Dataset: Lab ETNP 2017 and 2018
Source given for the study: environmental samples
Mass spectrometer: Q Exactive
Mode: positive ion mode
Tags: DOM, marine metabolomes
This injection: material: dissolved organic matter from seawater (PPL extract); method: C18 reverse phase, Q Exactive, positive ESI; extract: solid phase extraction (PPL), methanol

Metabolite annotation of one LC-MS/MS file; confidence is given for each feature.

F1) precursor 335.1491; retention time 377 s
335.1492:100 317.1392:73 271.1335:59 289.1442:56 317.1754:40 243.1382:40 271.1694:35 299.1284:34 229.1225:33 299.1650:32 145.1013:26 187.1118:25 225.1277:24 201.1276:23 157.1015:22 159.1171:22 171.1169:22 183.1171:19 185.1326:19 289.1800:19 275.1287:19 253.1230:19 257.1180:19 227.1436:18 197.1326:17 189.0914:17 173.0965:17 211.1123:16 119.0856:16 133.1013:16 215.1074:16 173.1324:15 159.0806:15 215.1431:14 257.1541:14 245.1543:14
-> Ion formula C18H23O6+; adduct and structure open. (p = 1.00).
Peak formulas, by exact mass: m/z 119.0856 C9H11+; m/z 133.1013 C10H13+; m/z 145.1013 C11H13+; m/z 157.1015 C12H13+; m/z 159.0806 C11H11O+; m/z 159.1171 C12H15+; m/z 171.1169 C13H15+; m/z 173.0965 C12H13O+; m/z 173.1324 C13H17+; m/z 183.1171 C14H15+; m/z 185.1326 C14H17+; m/z 187.1118 C13H15O+; m/z 189.0914 C12H13O2+; m/z 197.1326 C15H17+; m/z 201.1276 C14H17O+; m/z 211.1123 C15H15O+; m/z 215.1074 C14H15O2+; m/z 215.1431 C15H19O+; m/z 225.1277 C16H17O+; m/z 227.1436 C16H19O+; m/z 229.1225 C15H17O2+; m/z 243.1382 C16H19O2+ (C2H4O4 lost); m/z 245.1543 C16H21O2+ (C2H2O4 lost); m/z 253.1230 C17H17O2+ (CH6O4 lost); m/z 257.1180 C16H17O3+ (C2H6O3 lost); m/z 257.1541 C17H21O2+ (CH2O4 lost); m/z 271.1335 C17H19O3+ (CH2O2 + H2O lost); m/z 275.1287 C16H19O4+ (C2H4O2 lost); m/z 289.1442 C17H21O4+ (CH2O2 lost); m/z 299.1284 C18H19O4+ (2 H2O lost); m/z 317.1392 C18H21O5+ (H2O lost); m/z 335.1492 C18H23O6+ (precursor)

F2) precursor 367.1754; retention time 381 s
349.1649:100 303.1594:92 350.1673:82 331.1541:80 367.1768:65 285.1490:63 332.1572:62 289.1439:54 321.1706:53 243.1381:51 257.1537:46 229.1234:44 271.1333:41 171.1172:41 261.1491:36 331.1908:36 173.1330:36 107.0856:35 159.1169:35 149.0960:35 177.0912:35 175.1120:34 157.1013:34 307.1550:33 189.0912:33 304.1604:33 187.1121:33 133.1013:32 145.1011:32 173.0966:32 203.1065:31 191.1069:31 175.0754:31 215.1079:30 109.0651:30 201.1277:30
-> C19H27O7+; most likely C19H26O7 as [M+H]+. No structure assigned. (p = 0.94).
Peak formulas, by exact mass: m/z 107.0856 C8H11+; m/z 109.0651 C7H9O+; m/z 133.1013 C10H13+; m/z 145.1011 C11H13+; m/z 149.0960 C10H13O+; m/z 157.1013 C12H13+; m/z 159.1169 C12H15+; m/z 171.1172 C13H15+; m/z 173.0966 C12H13O+; m/z 173.1330 C13H17+; m/z 175.0754 C11H11O2+; m/z 175.1120 C12H15O+; m/z 177.0912 C11H13O2+; m/z 187.1121 C13H15O+; m/z 189.0912 C12H13O2+; m/z 191.1069 C12H15O2+; m/z 201.1277 C14H17O+; m/z 203.1065 C13H15O2+; m/z 229.1234 C15H17O2+; m/z 243.1381 C16H19O2+; m/z 257.1537 C17H21O2+; m/z 261.1491 C16H21O3+; m/z 271.1333 C17H19O3+ (C2H8O4 lost); m/z 285.1490 C18H21O3+ (CH6O4 lost); m/z 289.1439 C17H21O4+ (C2H6O3 lost); m/z 303.1594 C18H23O4+ (CH2O2 + H2O lost); m/z 307.1550 C17H23O5+ (C2H4O2 lost); m/z 321.1706 C18H25O5+ (CH2O2 lost); m/z 331.1541 C19H23O5+ (2 H2O lost); m/z 349.1649 C19H25O6+ (H2O lost); m/z 367.1768 C19H27O7+ (precursor)

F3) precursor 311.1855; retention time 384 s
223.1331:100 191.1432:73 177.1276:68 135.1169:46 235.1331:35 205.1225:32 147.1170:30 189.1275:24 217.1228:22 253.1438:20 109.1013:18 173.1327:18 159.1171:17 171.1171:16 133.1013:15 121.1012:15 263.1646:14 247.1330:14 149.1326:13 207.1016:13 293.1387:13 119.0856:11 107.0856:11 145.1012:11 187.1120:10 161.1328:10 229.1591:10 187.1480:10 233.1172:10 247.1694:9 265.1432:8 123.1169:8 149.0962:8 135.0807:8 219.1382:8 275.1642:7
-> Ion formula C17H27O5+; adduct and structure open. (p = 0.96).
Peak formulas, by exact mass: m/z 107.0856 C8H11+; m/z 109.1013 C8H13+; m/z 119.0856 C9H11+; m/z 121.1012 C9H13+; m/z 123.1169 C9H15+; m/z 133.1013 C10H13+; m/z 135.0807 C9H11O+; m/z 135.1169 C10H15+; m/z 145.1012 C11H13+; m/z 147.1170 C11H15+; m/z 149.0962 C10H13O+; m/z 149.1326 C11H17+; m/z 159.1171 C12H15+; m/z 161.1328 C12H17+; m/z 171.1171 C13H15+; m/z 173.1327 C13H17+; m/z 177.1276 C12H17O+; m/z 187.1480 C14H19+; m/z 189.1275 C13H17O+; m/z 191.1432 C13H19O+; m/z 205.1225 C13H17O2+; m/z 207.1016 C12H15O3+; m/z 217.1228 C14H17O2+ (C3H10O3 lost); m/z 219.1382 C14H19O2+ (C3H8O3 lost); m/z 223.1331 C13H19O3+ (C4H8O2 lost); m/z 229.1591 C16H21O+ (CH6O4 lost); m/z 233.1172 C14H17O3+ (C3H10O2 lost); m/z 235.1331 C14H19O3+ (C3H8O2 lost); m/z 247.1330 C15H19O3+ (C2H8O2 lost); m/z 247.1694 C16H23O2+ (CH2O2 + H2O lost); m/z 253.1438 C14H21O4+ (C3H6O lost); m/z 263.1646 C16H23O3+ (CH4O2 lost); m/z 265.1432 C15H21O4+ (C2H6O lost); m/z 275.1642 C17H23O3+ (2 H2O lost)

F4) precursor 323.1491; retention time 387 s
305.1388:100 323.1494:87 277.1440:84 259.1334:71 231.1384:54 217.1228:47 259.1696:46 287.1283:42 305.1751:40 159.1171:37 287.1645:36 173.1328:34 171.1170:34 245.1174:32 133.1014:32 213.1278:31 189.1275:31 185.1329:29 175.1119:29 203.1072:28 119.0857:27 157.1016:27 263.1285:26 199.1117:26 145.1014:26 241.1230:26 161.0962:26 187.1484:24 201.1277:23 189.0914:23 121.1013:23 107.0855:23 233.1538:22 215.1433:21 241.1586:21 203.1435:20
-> C17H23O6+; most likely C17H22O6 as [M+H]+. No structure assigned. (p = 0.90).
Peak formulas, by exact mass: m/z 107.0855 C8H11+; m/z 119.0857 C9H11+; m/z 121.1013 C9H13+; m/z 133.1014 C10H13+; m/z 145.1014 C11H13+; m/z 157.1016 C12H13+; m/z 159.1171 C12H15+; m/z 161.0962 C11H13O+; m/z 171.1170 C13H15+; m/z 173.1328 C13H17+; m/z 175.1119 C12H15O+; m/z 185.1329 C14H17+; m/z 187.1484 C14H19+; m/z 189.0914 C12H13O2+; m/z 189.1275 C13H17O+; m/z 199.1117 C14H15O+; m/z 201.1277 C14H17O+; m/z 203.1072 C13H15O2+; m/z 203.1435 C14H19O+; m/z 213.1278 C15H17O+; m/z 215.1433 C15H19O+; m/z 217.1228 C14H17O2+; m/z 231.1384 C15H19O2+ (C2H4O4 lost); m/z 233.1538 C15H21O2+ (C2H2O4 lost); m/z 241.1230 C16H17O2+ (CH6O4 lost); m/z 245.1174 C15H17O3+ (C2H6O3 lost); m/z 259.1334 C16H19O3+ (CH2O2 + H2O lost); m/z 263.1285 C15H19O4+ (C2H4O2 lost); m/z 277.1440 C16H21O4+ (CH2O2 lost); m/z 287.1283 C17H19O4+ (2 H2O lost); m/z 305.1388 C17H21O5+ (H2O lost); m/z 323.1494 C17H23O6+ (precursor)

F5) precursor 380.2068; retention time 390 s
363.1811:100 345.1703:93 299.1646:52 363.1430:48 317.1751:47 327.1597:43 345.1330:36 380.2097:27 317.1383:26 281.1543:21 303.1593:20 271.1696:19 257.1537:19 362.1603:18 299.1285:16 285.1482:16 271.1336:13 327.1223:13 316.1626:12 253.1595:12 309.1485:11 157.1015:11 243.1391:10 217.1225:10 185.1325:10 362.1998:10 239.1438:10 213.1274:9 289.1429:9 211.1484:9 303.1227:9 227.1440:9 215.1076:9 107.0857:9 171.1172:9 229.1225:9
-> Ion formula C20H30NO6+; adduct and structure open. (p = 1.00).
Peak formulas, by exact mass: m/z 107.0857 C8H11+; m/z 157.1015 C12H13+; m/z 171.1172 C13H15+; m/z 185.1325 C14H17+; m/z 211.1484 C16H19+; m/z 213.1274 C15H17O+; m/z 215.1076 C14H15O2+; m/z 217.1225 C14H17O2+; m/z 227.1440 C16H19O+; m/z 229.1225 C15H17O2+; m/z 239.1438 C17H19O+; m/z 243.1391 C16H19O2+; m/z 253.1595 C18H21O+; m/z 257.1537 C17H21O2+; m/z 271.1336 C17H19O3+; m/z 271.1696 C18H23O2+; m/z 281.1543 C19H21O2+ (CH9NO4 lost); m/z 285.1482 C18H21O3+ (C2H9NO3 lost); m/z 289.1429 C17H21O4+ (C3H9NO2 lost); m/z 299.1285 C18H19O4+ (C2H11NO2 lost); m/z 299.1646 C19H23O3+ (CH7NO3 lost); m/z 303.1227 C17H19O5+ (C3H11NO lost); m/z 303.1593 C18H23O4+ (C2H7NO2 lost); m/z 309.1485 C20H21O3+ (H9NO3 lost); m/z 317.1383 C18H21O5+ (C2H9NO lost); m/z 317.1751 C19H25O4+ (CH5NO2 lost); m/z 327.1597 C20H23O4+ (2 H2O + NH3 lost); m/z 345.1703 C20H25O5+ (H2O + NH3 lost); m/z 363.1811 C20H27O6+ (NH3 lost); m/z 380.2097 C20H30NO6+ (precursor)

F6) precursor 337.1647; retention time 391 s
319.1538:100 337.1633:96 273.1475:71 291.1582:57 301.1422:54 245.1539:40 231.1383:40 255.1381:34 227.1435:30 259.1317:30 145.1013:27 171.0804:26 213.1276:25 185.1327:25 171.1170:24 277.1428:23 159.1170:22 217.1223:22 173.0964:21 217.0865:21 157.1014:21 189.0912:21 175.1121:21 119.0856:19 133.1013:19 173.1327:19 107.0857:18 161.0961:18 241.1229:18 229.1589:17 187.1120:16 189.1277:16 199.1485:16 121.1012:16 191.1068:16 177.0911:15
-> C18H25O6+; most likely C18H24O6 as [M+H]+. No structure assigned. (p = 0.98).
Peak formulas, by exact mass: m/z 107.0857 C8H11+; m/z 119.0856 C9H11+; m/z 121.1012 C9H13+; m/z 133.1013 C10H13+; m/z 145.1013 C11H13+; m/z 157.1014 C12H13+; m/z 159.1170 C12H15+; m/z 161.0961 C11H13O+; m/z 171.0804 C12H11O+; m/z 171.1170 C13H15+; m/z 173.0964 C12H13O+; m/z 173.1327 C13H17+; m/z 175.1121 C12H15O+; m/z 177.0911 C11H13O2+; m/z 185.1327 C14H17+; m/z 187.1120 C13H15O+; m/z 189.0912 C12H13O2+; m/z 189.1277 C13H17O+; m/z 191.1068 C12H15O2+; m/z 199.1485 C15H19+; m/z 213.1276 C15H17O+; m/z 217.0865 C13H13O3+; m/z 217.1223 C14H17O2+; m/z 227.1435 C16H19O+; m/z 229.1589 C16H21O+; m/z 231.1383 C15H19O2+; m/z 241.1229 C16H17O2+ (C2H8O4 lost); m/z 245.1539 C16H21O2+ (C2H4O4 lost); m/z 255.1381 C17H19O2+ (CH6O4 lost); m/z 277.1428 C16H21O4+ (C2H4O2 lost); m/z 319.1538 C18H23O5+ (H2O lost); m/z 337.1633 C18H25O6+ (precursor)

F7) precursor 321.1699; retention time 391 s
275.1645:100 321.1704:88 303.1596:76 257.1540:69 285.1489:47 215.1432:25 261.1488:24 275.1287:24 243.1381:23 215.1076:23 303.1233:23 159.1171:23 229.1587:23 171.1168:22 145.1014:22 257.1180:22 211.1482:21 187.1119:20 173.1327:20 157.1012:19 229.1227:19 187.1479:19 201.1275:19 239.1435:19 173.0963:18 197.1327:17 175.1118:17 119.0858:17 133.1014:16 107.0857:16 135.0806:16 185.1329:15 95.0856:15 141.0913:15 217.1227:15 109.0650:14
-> Ion formula C18H25O5+; adduct and structure open. (p = 1.00).
Peak formulas, by exact mass: m/z 95.0856 C7H11+; m/z 107.0857 C8H11+; m/z 109.0650 C7H9O+; m/z 119.0858 C9H11+; m/z 133.1014 C10H13+; m/z 135.0806 C9H11O+; m/z 141.0913 C8H13O2+; m/z 145.1014 C11H13+; m/z 157.1012 C12H13+; m/z 159.1171 C12H15+; m/z 171.1168 C13H15+; m/z 173.0963 C12H13O+; m/z 173.1327 C13H17+; m/z 175.1118 C12H15O+; m/z 185.1329 C14H17+; m/z 187.1119 C13H15O+; m/z 187.1479 C14H19+; m/z 197.1327 C15H17+; m/z 201.1275 C14H17O+; m/z 211.1482 C16H19+; m/z 215.1076 C14H15O2+; m/z 215.1432 C15H19O+; m/z 217.1227 C14H17O2+; m/z 229.1227 C15H17O2+ (C3H8O3 lost); m/z 229.1587 C16H21O+ (C2H4O4 lost); m/z 239.1435 C17H19O+ (CH6O4 lost); m/z 243.1381 C16H19O2+ (C2H6O3 lost); m/z 257.1180 C16H17O3+ (C2H8O2 lost); m/z 257.1540 C17H21O2+ (CH2O2 + H2O lost); m/z 261.1488 C16H21O3+ (C2H4O2 lost); m/z 275.1287 C16H19O4+ (C2H6O lost); m/z 275.1645 C17H23O3+ (CH2O2 lost); m/z 285.1489 C18H21O3+ (2 H2O lost); m/z 303.1596 C18H23O4+ (H2O lost); m/z 321.1704 C18H25O5+ (precursor)

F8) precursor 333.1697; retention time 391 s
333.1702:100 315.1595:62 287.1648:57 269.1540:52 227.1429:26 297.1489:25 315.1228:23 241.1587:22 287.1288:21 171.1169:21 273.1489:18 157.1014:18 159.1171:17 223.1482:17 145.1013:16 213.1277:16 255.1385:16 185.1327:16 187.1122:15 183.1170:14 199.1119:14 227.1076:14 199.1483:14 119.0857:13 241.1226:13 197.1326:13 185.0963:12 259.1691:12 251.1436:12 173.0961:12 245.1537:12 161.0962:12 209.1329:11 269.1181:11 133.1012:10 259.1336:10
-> Ion formula C19H25O5+; adduct and structure open. (p = 1.00).
Peak formulas, by exact mass: m/z 119.0857 C9H11+; m/z 133.1012 C10H13+; m/z 145.1013 C11H13+; m/z 157.1014 C12H13+; m/z 159.1171 C12H15+; m/z 161.0962 C11H13O+; m/z 171.1169 C13H15+; m/z 173.0961 C12H13O+; m/z 183.1170 C14H15+; m/z 185.0963 C13H13O+; m/z 185.1327 C14H17+; m/z 187.1122 C13H15O+; m/z 197.1326 C15H17+; m/z 199.1119 C14H15O+; m/z 199.1483 C15H19+; m/z 209.1329 C16H17+; m/z 213.1277 C15H17O+; m/z 223.1482 C17H19+; m/z 227.1076 C15H15O2+; m/z 227.1429 C16H19O+; m/z 241.1226 C16H17O2+ (C3H8O3 lost); m/z 241.1587 C17H21O+ (C2H4O4 lost); m/z 245.1537 C16H21O2+ (C3H4O3 lost); m/z 251.1436 C18H19O+ (CH6O4 lost); m/z 255.1385 C17H19O2+ (C2H6O3 lost); m/z 259.1336 C16H19O3+ (C3H6O2 lost); m/z 259.1691 C17H23O2+ (C2H2O3 lost); m/z 269.1181 C17H17O3+ (C2H8O2 lost); m/z 269.1540 C18H21O2+ (CH2O2 + H2O lost); m/z 273.1489 C17H21O3+ (C2H4O2 lost); m/z 287.1288 C17H19O4+ (C2H6O lost); m/z 287.1648 C18H23O3+ (CH2O2 lost); m/z 297.1489 C19H21O3+ (2 H2O lost); m/z 315.1595 C19H23O4+ (H2O lost); m/z 333.1702 C19H25O5+ (precursor)

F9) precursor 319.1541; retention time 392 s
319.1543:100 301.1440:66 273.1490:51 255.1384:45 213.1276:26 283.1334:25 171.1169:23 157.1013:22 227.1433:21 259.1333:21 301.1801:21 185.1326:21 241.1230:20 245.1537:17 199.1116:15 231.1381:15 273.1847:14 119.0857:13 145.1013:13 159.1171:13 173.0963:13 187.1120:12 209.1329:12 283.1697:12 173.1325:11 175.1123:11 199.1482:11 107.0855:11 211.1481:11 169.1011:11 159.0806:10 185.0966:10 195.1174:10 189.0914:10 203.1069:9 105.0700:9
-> Ion formula C18H23O5+; adduct and structure open. (p = 1.00) Possibly an in-source product of F6.
Peak formulas, by exact mass: m/z 105.0700 C8H9+; m/z 107.0855 C8H11+; m/z 119.0857 C9H11+; m/z 145.1013 C11H13+; m/z 157.1013 C12H13+; m/z 159.0806 C11H11O+; m/z 159.1171 C12H15+; m/z 169.1011 C13H13+; m/z 171.1169 C13H15+; m/z 173.0963 C12H13O+; m/z 173.1325 C13H17+; m/z 175.1123 C12H15O+; m/z 185.0966 C13H13O+; m/z 185.1326 C14H17+; m/z 187.1120 C13H15O+; m/z 189.0914 C12H13O2+; m/z 195.1174 C15H15+; m/z 199.1116 C14H15O+; m/z 199.1482 C15H19+; m/z 203.1069 C13H15O2+; m/z 209.1329 C16H17+; m/z 211.1481 C16H19+; m/z 213.1276 C15H17O+; m/z 227.1433 C16H19O+ (C2H4O4 lost); m/z 231.1381 C15H19O2+ (C3H4O3 lost); m/z 241.1230 C16H17O2+ (C2H6O3 lost); m/z 245.1537 C16H21O2+ (C2H2O3 lost); m/z 255.1384 C17H19O2+ (CH2O2 + H2O lost); m/z 259.1333 C16H19O3+ (C2H4O2 lost); m/z 273.1490 C17H21O3+ (CH2O2 lost); m/z 283.1334 C18H19O3+ (2 H2O lost); m/z 301.1440 C18H21O4+ (H2O lost); m/z 319.1543 C18H23O5+ (precursor)

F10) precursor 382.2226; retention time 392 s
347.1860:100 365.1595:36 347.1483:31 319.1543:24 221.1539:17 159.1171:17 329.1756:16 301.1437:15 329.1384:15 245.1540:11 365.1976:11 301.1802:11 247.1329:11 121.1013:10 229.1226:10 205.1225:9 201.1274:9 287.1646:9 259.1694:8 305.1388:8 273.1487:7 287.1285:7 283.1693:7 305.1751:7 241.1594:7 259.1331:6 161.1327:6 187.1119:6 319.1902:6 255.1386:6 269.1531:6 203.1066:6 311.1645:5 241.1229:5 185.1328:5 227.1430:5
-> C20H32NO6+; most likely C20H28O6 as [M+NH4]+. No structure assigned. (p = 0.99).
Peak formulas, by exact mass: m/z 121.1013 C9H13+; m/z 159.1171 C12H15+; m/z 161.1327 C12H17+; m/z 185.1328 C14H17+; m/z 187.1119 C13H15O+; m/z 201.1274 C14H17O+; m/z 203.1066 C13H15O2+; m/z 205.1225 C13H17O2+; m/z 221.1539 C14H21O2+; m/z 241.1594 C17H21O+; m/z 245.1540 C16H21O2+; m/z 247.1329 C15H19O3+; m/z 255.1386 C17H19O2+; m/z 259.1694 C17H23O2+; m/z 269.1531 C18H21O2+; m/z 273.1487 C17H21O3+; m/z 283.1693 C19H23O2+ (CH9NO4 lost); m/z 287.1285 C17H19O4+ (C3H13NO2 lost); m/z 287.1646 C18H23O3+ (C2H9NO3 lost); m/z 301.1437 C18H21O4+ (C2H11NO2 lost); m/z 301.1802 C19H25O3+ (CH7NO3 lost); m/z 305.1388 C17H21O5+ (C3H11NO lost); m/z 305.1751 C18H25O4+ (C2H7NO2 lost); m/z 311.1645 C20H23O3+ (H9NO3 lost); m/z 319.1543 C18H23O5+ (C2H9NO lost); m/z 319.1902 C19H27O4+ (CH5NO2 lost); m/z 329.1756 C20H25O4+ (2 H2O + NH3 lost); m/z 347.1860 C20H27O5+ (H2O + NH3 lost)

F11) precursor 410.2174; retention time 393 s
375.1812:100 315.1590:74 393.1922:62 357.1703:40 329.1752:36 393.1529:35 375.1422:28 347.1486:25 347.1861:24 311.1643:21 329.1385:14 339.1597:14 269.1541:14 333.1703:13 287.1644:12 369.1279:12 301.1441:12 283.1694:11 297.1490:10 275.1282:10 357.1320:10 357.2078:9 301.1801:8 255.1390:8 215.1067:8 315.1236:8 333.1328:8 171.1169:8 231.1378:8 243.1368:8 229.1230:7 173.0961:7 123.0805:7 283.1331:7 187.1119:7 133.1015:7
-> C21H32NO7+; most likely C21H28O7 as [M+NH4]+. No structure assigned. (p = 0.95).
Peak formulas, by exact mass: m/z 123.0805 C8H11O+; m/z 133.1015 C10H13+; m/z 171.1169 C13H15+; m/z 173.0961 C12H13O+; m/z 187.1119 C13H15O+; m/z 215.1067 C14H15O2+; m/z 229.1230 C15H17O2+; m/z 231.1378 C15H19O2+; m/z 269.1541 C18H21O2+; m/z 275.1282 C16H19O4+; m/z 283.1331 C18H19O3+; m/z 283.1694 C19H23O2+; m/z 287.1644 C18H23O3+; m/z 297.1490 C19H21O3+; m/z 301.1441 C18H21O4+; m/z 301.1801 C19H25O3+; m/z 311.1643 C20H23O3+ (CH9NO4 lost); m/z 315.1236 C18H19O5+ (C3H13NO2 lost); m/z 315.1590 C19H23O4+ (C2H9NO3 lost); m/z 329.1385 C19H21O5+ (C2H11NO2 lost); m/z 329.1752 C20H25O4+ (CH7NO3 lost); m/z 333.1328 C18H21O6+ (C3H11NO lost); m/z 333.1703 C19H25O5+ (C2H7NO2 lost); m/z 339.1597 C21H23O4+ (H9NO3 lost); m/z 347.1486 C19H23O6+ (C2H9NO lost); m/z 347.1861 C20H27O5+ (CH5NO2 lost); m/z 357.1703 C21H25O5+ (2 H2O + NH3 lost); m/z 375.1812 C21H27O6+ (H2O + NH3 lost); m/z 393.1922 C21H29O7+ (NH3 lost)

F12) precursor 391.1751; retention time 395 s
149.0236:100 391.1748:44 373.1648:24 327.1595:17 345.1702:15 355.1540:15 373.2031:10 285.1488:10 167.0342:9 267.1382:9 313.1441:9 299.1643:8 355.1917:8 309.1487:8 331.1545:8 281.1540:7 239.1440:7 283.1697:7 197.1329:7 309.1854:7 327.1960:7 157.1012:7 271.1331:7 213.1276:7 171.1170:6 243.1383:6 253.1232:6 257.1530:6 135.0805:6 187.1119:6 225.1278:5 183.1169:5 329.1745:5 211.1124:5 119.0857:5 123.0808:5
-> C21H27O7+; most likely C21H26O7 as [M+H]+. No structure assigned. (p = 0.81).
Peak formulas, by exact mass: m/z 119.0857 C9H11+; m/z 123.0808 C8H11O+; m/z 135.0805 C9H11O+; m/z 149.0236 C8H5O3+; m/z 157.1012 C12H13+; m/z 167.0342 C8H7O4+; m/z 171.1170 C13H15+; m/z 183.1169 C14H15+; m/z 187.1119 C13H15O+; m/z 197.1329 C15H17+; m/z 211.1124 C15H15O+; m/z 213.1276 C15H17O+; m/z 225.1278 C16H17O+; m/z 239.1440 C17H19O+; m/z 243.1383 C16H19O2+; m/z 253.1232 C17H17O2+; m/z 257.1530 C17H21O2+; m/z 267.1382 C18H19O2+; m/z 271.1331 C17H19O3+; m/z 281.1540 C19H21O2+; m/z 283.1697 C19H23O2+; m/z 285.1488 C18H21O3+; m/z 299.1643 C19H23O3+ (C2H4O4 lost); m/z 309.1487 C20H21O3+ (CH6O4 lost); m/z 313.1441 C19H21O4+ (C2H6O3 lost); m/z 327.1595 C20H23O4+ (CH2O2 + H2O lost); m/z 329.1745 C20H25O4+ (CH2O3 lost); m/z 331.1545 C19H23O5+ (C2H4O2 lost); m/z 345.1702 C20H25O5+ (CH2O2 lost); m/z 355.1540 C21H23O5+ (2 H2O lost); m/z 373.1648 C21H25O6+ (H2O lost); m/z 391.1748 C21H27O7+ (precursor)

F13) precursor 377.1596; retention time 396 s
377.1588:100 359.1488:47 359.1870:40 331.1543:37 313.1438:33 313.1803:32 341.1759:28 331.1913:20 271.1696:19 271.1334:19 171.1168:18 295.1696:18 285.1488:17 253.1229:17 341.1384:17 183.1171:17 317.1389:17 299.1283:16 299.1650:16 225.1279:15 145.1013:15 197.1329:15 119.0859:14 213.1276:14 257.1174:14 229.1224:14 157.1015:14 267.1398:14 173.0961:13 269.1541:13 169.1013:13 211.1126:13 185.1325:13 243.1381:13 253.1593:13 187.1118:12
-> Ion formula C20H25O7+; adduct and structure open. (p = 1.00).
Peak formulas, by exact mass: m/z 119.0859 C9H11+; m/z 145.1013 C11H13+; m/z 157.1015 C12H13+; m/z 169.1013 C13H13+; m/z 171.1168 C13H15+; m/z 173.0961 C12H13O+; m/z 183.1171 C14H15+; m/z 185.1325 C14H17+; m/z 187.1118 C13H15O+; m/z 197.1329 C15H17+; m/z 211.1126 C15H15O+; m/z 213.1276 C15H17O+; m/z 225.1279 C16H17O+; m/z 229.1224 C15H17O2+; m/z 243.1381 C16H19O2+; m/z 253.1229 C17H17O2+; m/z 253.1593 C18H21O+; m/z 257.1174 C16H17O3+; m/z 269.1541 C18H21O2+; m/z 271.1334 C17H19O3+; m/z 271.1696 C18H23O2+; m/z 285.1488 C18H21O3+ (C2H4O4 lost); m/z 299.1283 C18H19O4+ (C2H6O3 lost); m/z 299.1650 C19H23O3+ (CH2O4 lost); m/z 313.1438 C19H21O4+ (CH2O2 + H2O lost); m/z 317.1389 C18H21O5+ (C2H4O2 lost); m/z 331.1543 C19H23O5+ (CH2O2 lost); m/z 341.1384 C20H21O5+ (2 H2O lost); m/z 359.1488 C20H23O6+ (H2O lost); m/z 377.1588 C20H25O7+ (precursor)

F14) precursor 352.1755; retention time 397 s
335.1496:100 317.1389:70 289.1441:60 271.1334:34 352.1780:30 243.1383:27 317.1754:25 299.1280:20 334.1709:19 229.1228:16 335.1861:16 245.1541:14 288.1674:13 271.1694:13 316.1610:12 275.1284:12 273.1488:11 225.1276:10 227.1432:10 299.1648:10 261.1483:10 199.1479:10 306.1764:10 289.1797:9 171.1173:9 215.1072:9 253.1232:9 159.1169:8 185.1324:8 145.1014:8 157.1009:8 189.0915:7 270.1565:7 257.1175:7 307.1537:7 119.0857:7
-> C18H26NO6+; most likely C18H22O6 as [M+NH4]+. No structure assigned. (p = 0.98).
Peak formulas, by exact mass: m/z 119.0857 C9H11+; m/z 145.1014 C11H13+; m/z 157.1009 C12H13+; m/z 159.1169 C12H15+; m/z 171.1173 C13H15+; m/z 185.1324 C14H17+; m/z 189.0915 C12H13O2+; m/z 199.1479 C15H19+; m/z 215.1072 C14H15O2+; m/z 225.1276 C16H17O+; m/z 227.1432 C16H19O+; m/z 229.1228 C15H17O2+; m/z 243.1383 C16H19O2+; m/z 245.1541 C16H21O2+; m/z 253.1232 C17H17O2+ (CH9NO4 lost); m/z 257.1175 C16H17O3+ (C2H9NO3 lost); m/z 261.1483 C16H21O3+ (C2H5NO3 lost); m/z 271.1334 C17H19O3+ (CH7NO3 lost); m/z 273.1488 C17H21O3+ (CH5NO3 lost); m/z 275.1284 C16H19O4+ (C2H7NO2 lost); m/z 289.1441 C17H21O4+ (CH5NO2 lost); m/z 299.1280 C18H19O4+ (2 H2O + NH3 lost); m/z 307.1537 C17H23O5+ (CH3NO lost); m/z 317.1389 C18H21O5+ (H2O + NH3 lost); m/z 335.1496 C18H23O6+ (NH3 lost); m/z 352.1780 C18H26NO6+ (precursor)

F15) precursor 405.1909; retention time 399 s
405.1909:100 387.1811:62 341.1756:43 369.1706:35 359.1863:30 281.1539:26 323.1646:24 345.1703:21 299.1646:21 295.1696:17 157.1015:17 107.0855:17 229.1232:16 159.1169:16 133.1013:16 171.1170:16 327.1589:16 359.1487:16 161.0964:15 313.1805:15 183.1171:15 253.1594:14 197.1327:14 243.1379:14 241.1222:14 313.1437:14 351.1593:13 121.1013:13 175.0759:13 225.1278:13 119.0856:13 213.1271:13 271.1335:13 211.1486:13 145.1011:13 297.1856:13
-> C22H29O7+; most likely C22H28O7 as [M+H]+. No structure assigned. (p = 0.84).
Peak formulas, by exact mass: m/z 107.0855 C8H11+; m/z 119.0856 C9H11+; m/z 121.1013 C9H13+; m/z 133.1013 C10H13+; m/z 145.1011 C11H13+; m/z 157.1015 C12H13+; m/z 159.1169 C12H15+; m/z 161.0964 C11H13O+; m/z 171.1170 C13H15+; m/z 175.0759 C11H11O2+; m/z 183.1171 C14H15+; m/z 197.1327 C15H17+; m/z 211.1486 C16H19+; m/z 213.1271 C15H17O+; m/z 225.1278 C16H17O+; m/z 229.1232 C15H17O2+; m/z 241.1222 C16H17O2+; m/z 243.1379 C16H19O2+; m/z 253.1594 C18H21O+; m/z 271.1335 C17H19O3+; m/z 281.1539 C19H21O2+; m/z 295.1696 C20H23O2+; m/z 297.1856 C20H25O2+; m/z 299.1646 C19H23O3+; m/z 313.1437 C19H21O4+ (C3H8O3 lost); m/z 313.1805 C20H25O3+ (C2H4O4 lost); m/z 323.1646 C21H23O3+ (CH6O4 lost); m/z 327.1589 C20H23O4+ (C2H6O3 lost); m/z 341.1756 C21H25O4+ (CH2O2 + H2O lost); m/z 345.1703 C20H25O5+ (C2H4O2 lost); m/z 351.1593 C22H23O4+ (3 H2O lost); m/z 359.1487 C20H23O6+ (C2H6O lost); m/z 359.1863 C21H27O5+ (CH2O2 lost); m/z 369.1706 C22H25O5+ (2 H2O lost); m/z 387.1811 C22H27O6+ (H2O lost); m/z 405.1909 C22H29O7+ (precursor)

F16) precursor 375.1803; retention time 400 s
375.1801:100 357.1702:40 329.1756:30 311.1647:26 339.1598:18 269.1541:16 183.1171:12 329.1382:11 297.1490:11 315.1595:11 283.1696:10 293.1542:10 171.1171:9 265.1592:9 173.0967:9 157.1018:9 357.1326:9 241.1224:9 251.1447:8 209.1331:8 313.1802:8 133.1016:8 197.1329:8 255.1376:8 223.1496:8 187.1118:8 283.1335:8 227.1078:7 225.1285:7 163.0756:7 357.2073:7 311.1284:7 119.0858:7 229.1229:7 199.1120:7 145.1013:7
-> Ion formula C21H27O6+; adduct and structure open. (p = 1.00).
Peak formulas, by exact mass: m/z 119.0858 C9H11+; m/z 133.1016 C10H13+; m/z 145.1013 C11H13+; m/z 157.1018 C12H13+; m/z 163.0756 C10H11O2+; m/z 171.1171 C13H15+; m/z 173.0967 C12H13O+; m/z 183.1171 C14H15+; m/z 187.1118 C13H15O+; m/z 197.1329 C15H17+; m/z 199.1120 C14H15O+; m/z 209.1331 C16H17+; m/z 225.1285 C16H17O+; m/z 227.1078 C15H15O2+; m/z 229.1229 C15H17O2+; m/z 241.1224 C16H17O2+; m/z 255.1376 C17H19O2+; m/z 265.1592 C19H21O+; m/z 269.1541 C18H21O2+; m/z 283.1335 C18H19O3+ (C3H8O3 lost); m/z 283.1696 C19H23O2+ (C2H4O4 lost); m/z 293.1542 C20H21O2+ (CH6O4 lost); m/z 297.1490 C19H21O3+ (C2H6O3 lost); m/z 311.1284 C19H19O4+ (C2H8O2 lost); m/z 311.1647 C20H23O3+ (CH2O2 + H2O lost); m/z 313.1802 C20H25O3+ (CH2O3 lost); m/z 315.1595 C19H23O4+ (C2H4O2 lost); m/z 329.1382 C19H21O5+ (C2H6O lost); m/z 329.1756 C20H25O4+ (CH2O2 lost); m/z 339.1598 C21H23O4+ (2 H2O lost); m/z 357.1702 C21H25O5+ (H2O lost); m/z 375.1801 C21H27O6+ (precursor)

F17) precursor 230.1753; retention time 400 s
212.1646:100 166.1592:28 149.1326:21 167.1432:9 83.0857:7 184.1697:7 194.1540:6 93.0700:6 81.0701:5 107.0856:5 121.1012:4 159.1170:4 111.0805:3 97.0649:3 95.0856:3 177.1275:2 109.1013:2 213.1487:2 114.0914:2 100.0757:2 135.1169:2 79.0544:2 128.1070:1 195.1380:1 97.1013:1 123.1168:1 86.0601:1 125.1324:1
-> C12H24NO3+; most likely C12H23NO3 as [M+H]+. No structure assigned. Class: Fatty Acyls. (p = 0.98).
Candidates for C12H23NO3 [M+H]+, with the chance of each: 12-amino-12-oxododecanoic acid, NC(=O)CCCCCCCCCCC(=O)O (in silico) 21%; something else 79%
Peak formulas, by exact mass: m/z 81.0701 C6H9+; m/z 83.0857 C6H11+; m/z 93.0700 C7H9+; m/z 107.0856 C8H11+; m/z 149.1326 C11H17+ (CH7NO3 lost); m/z 166.1592 C11H20N+ (CH2O2 + H2O lost); m/z 167.1432 C11H19O+ (CH5NO2 lost); m/z 184.1697 C11H22NO+ (CH2O2 lost); m/z 194.1540 C12H20NO+ (2 H2O lost); m/z 212.1646 C12H22NO2+ (H2O lost)

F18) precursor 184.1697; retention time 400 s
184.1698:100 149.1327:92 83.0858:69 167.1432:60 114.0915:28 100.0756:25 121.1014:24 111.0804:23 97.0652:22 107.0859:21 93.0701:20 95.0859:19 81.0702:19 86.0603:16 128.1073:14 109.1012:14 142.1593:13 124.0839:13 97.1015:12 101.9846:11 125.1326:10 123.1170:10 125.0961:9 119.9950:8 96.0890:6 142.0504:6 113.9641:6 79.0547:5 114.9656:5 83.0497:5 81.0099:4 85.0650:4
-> Ion formula C11H22NO+; adduct and structure open. (p = 1.00).
Candidates for C11H23NO2 [M+H-H2O]+, with the chance of each: 3-hydroxyundecanamide, CCCCCCCCC(O)CC(N)=O 5%; something else 95%
Peak formulas, by exact mass: m/z 79.0547 C6H7+; m/z 81.0702 C6H9+; m/z 83.0497 C5H7O+; m/z 83.0858 C6H11+; m/z 85.0650 C5H9O+ (C6H13N lost); m/z 86.0603 C4H8NO+ (C7H14 lost); m/z 93.0701 C7H9+ (C4H13NO lost); m/z 95.0859 C7H11+ (C4H11NO lost); m/z 97.0652 C6H9O+ (C5H13N lost); m/z 97.1015 C7H13+ (C4H9NO lost); m/z 100.0756 C5H10NO+ (C6H12 lost); m/z 107.0859 C8H11+ (C3H11NO lost); m/z 109.1012 C8H13+ (C3H9NO lost); m/z 111.0804 C7H11O+ (C4H11N lost); m/z 114.0915 C6H12NO+ (C5H10 lost); m/z 121.1014 C9H13+ (C2H9NO lost); m/z 123.1170 C9H15+ (C2H7NO lost); m/z 125.0961 C8H13O+ (C3H9N lost); m/z 125.1326 C9H17+ (C2H5NO lost); m/z 128.1073 C7H14NO+ (C4H8 lost); m/z 142.1593 C9H20N+ (C2H2O lost); m/z 149.1327 C11H17+ (H2O + NH3 lost); m/z 167.1432 C11H19O+ (NH3 lost); m/z 184.1698 C11H22NO+ (precursor)
